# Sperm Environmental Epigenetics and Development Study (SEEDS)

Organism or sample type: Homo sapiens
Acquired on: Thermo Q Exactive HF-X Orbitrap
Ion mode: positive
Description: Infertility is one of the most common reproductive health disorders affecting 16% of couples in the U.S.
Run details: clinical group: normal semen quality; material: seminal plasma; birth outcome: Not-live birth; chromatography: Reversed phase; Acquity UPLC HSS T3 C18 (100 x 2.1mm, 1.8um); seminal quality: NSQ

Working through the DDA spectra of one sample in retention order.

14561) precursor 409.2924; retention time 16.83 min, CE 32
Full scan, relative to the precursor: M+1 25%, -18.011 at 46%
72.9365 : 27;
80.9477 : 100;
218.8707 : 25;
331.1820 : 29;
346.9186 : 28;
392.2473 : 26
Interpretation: No annotation.

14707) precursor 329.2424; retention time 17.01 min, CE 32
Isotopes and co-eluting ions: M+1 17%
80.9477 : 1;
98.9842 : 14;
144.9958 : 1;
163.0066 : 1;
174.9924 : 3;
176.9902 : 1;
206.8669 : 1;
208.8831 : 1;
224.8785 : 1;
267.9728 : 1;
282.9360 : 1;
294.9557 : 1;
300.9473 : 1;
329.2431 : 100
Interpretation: Not annotated.

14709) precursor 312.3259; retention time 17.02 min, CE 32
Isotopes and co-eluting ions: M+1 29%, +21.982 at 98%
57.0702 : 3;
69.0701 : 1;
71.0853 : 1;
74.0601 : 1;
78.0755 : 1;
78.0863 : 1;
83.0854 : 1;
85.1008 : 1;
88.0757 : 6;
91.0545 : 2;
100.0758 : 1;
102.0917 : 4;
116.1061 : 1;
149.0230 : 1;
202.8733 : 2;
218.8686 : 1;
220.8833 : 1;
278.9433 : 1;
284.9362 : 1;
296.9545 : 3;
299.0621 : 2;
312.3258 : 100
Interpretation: C20H42NO+; most likely C20H41NO as [M+H]+. No structure assigned. Likely class: Fatty Acyls.
Structure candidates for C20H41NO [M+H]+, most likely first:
  Icosanamide, CCCCCCCCCCCCCCCCCCCC(N)=O: 0.43
  something else: 0.57
